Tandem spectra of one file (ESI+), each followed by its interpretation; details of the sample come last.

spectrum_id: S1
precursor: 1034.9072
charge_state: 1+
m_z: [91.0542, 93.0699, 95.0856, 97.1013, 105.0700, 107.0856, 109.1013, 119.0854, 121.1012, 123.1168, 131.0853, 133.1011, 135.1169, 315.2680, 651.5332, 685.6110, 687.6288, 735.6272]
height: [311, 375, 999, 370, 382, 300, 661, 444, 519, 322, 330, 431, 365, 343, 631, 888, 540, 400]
assignment: ["C7H7+", "C7H9+", "C7H11+", "C7H13+", "C8H9+", "C8H11+", "C8H13+", "C9H11+", "C9H13+", "C9H15+", "C10H11+", "C10H13+", "C10H15+", "C22H35O+", "C43H71O4+", "C45H81O4+", "C45H83O4+", "C49H83O4+"]
Result: Tentative composition C67H120NO6+. It comes off at 4333 s.

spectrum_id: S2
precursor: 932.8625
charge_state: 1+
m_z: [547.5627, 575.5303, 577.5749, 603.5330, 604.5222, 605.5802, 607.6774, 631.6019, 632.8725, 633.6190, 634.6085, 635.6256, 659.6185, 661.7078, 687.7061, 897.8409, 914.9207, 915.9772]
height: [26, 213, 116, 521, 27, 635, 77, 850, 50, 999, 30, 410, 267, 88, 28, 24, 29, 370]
assignment: [null, null, null, "C39H71O4+", null, null, "C42H87O+", "C42H79O3+", null, "C42H81O3+", null, null, "C40H83O6+", null, null, null, null, null]
Result: Tentative composition C59H114NO6+. It comes off at 4361 s.

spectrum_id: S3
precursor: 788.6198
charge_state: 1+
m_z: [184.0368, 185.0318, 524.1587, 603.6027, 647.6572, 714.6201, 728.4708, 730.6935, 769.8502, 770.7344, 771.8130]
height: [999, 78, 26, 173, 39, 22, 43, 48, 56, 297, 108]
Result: Unknown. It comes off at 4643 s.

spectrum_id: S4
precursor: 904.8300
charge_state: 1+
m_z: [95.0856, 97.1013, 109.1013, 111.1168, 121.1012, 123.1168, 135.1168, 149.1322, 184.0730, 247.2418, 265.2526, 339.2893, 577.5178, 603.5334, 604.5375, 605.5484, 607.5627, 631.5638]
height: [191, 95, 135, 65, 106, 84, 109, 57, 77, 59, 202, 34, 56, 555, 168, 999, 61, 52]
assignment: ["C7H11+", "C7H13+", "C8H13+", "C8H15+", "C9H13+", "C9H15+", "C10H15+", "C11H17+", null, "C18H31+", "C18H33O+", null, "C37H69O4+", "C39H71O4+", null, "C39H73O4+", null, "C41H75O4+"]
Result: [M+NH4]+ of TG 54:2, C57H106O6 (rule-based lipid annotation). Only the total of carbons and double bonds is known. It comes off at 4486 s.

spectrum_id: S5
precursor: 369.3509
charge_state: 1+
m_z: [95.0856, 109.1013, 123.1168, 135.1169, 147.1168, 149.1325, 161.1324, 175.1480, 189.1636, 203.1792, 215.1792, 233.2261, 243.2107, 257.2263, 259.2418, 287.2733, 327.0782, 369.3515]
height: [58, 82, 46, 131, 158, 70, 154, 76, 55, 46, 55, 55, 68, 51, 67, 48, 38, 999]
assignment: ["C7H11+", "C8H13+", "C9H15+", "C10H15+", "C11H15+", "C11H17+", "C12H17+", "C13H19+ (C14H26 lost)", "C14H21+ (C13H24 lost)", "C15H23+ (C12H22 lost)", "C16H23+ (C11H22 lost)", "C17H29+ (C10H16 lost)", "C18H27+ (C9H18 lost)", "C19H29+ (C8H16 lost)", "C19H31+ (C8H14 lost)", "C21H35+ (C6H10 lost)", null, "C27H45+ (precursor)"]
Result: Ion formula C27H45+; adduct and structure open. Class: Steroids and steroid derivatives. Confidence 1.00. It comes off at 4458 s.

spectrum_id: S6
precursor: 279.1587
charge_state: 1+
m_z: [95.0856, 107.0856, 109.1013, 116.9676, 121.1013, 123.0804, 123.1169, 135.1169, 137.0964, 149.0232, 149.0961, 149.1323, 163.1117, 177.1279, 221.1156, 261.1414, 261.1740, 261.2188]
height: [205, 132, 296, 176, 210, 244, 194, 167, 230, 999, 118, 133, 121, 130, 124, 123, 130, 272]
assignment: ["C7H11+ (C9H12O4 lost)", "C8H11+ (C8H12O4 lost)", "C8H13+ (C8H10O4 lost)", null, "C9H13+ (C7H10O4 lost)", "C8H11O+ (C8H12O3 lost)", "C9H15+ (C7H8O4 lost)", "C10H15+ (C6H8O4 lost)", "C9H13O+ (C7H10O3 lost)", "C8H5O3+ (C8H18O lost)", "C10H13O+ (C6H10O3 lost)", "C11H17+ (C5H6O4 lost)", "C11H15O+ (C5H8O3 lost)", "C12H17O+ (C4H6O3 lost)", null, null, null, null]
Result: Ion C16H23O4+, likely [M+H]+ of C16H22O4; structure open. Class: Benzene and substituted derivatives. Confidence 0.95. It comes off at 5145 s.
Chance of each structure for C16H22O4 [M+H]+: Dibutyl phthalate, CCCCOC(=O)c1ccccc1C(=O)OCCCC 22%; Diisobutyl phthalate, CC(C)COC(=O)c1ccccc1C(=O)OCC(C)C 8%; MEHP, CCCCC(CC)COC(=O)c1ccccc1C(=O)O 4%; Di-tert-butyl phthalate, CC(C)(C)OC(=O)c1ccccc1C(=O)OC(C)(C)C 3%; Octyl hydrogen phthalate, CCCCCCCCOC(=O)c1ccccc1C(=O)O 3%; other 60%

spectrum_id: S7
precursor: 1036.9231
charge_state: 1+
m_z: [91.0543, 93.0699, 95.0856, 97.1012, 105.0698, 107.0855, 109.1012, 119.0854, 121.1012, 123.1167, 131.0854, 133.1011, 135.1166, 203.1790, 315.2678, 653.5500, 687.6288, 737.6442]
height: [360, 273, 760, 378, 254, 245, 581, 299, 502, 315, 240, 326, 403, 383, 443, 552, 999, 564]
assignment: ["C7H7+", "C7H9+", "C7H11+", "C7H13+", "C8H9+", "C8H11+", "C8H13+", "C9H11+", "C9H13+", "C9H15+", "C10H11+", "C10H13+", "C10H15+", "C15H23+", "C22H35O+", "C43H73O4+", "C45H83O4+", "C49H85O4+"]
Result: Ion C67H122NO6+, likely [M+NH4]+ of C67H118O6; structure open. Class: Glycerolipids. Confidence 0.96. It comes off at 4357 s.

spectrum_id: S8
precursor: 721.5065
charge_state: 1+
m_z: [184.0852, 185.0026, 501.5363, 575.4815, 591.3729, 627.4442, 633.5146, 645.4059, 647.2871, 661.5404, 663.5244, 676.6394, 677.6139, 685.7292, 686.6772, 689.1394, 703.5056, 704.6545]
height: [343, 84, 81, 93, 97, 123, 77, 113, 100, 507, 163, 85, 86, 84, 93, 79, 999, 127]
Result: Not annotated. It comes off at 4629 s.

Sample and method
Source: Mus musculus
MS platform: LTQ Orbitrap Velos
Study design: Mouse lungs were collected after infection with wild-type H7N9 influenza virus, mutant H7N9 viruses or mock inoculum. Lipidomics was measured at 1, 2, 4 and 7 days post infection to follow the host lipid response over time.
Sample metadata: material: lung; method: lipidomics LC-MS/MS positive mode, LTQ Orbitrap Velos; time: 7 days
Dataset: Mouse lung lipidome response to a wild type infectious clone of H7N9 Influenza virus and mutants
Tags: omics, lipidomics, H7N9
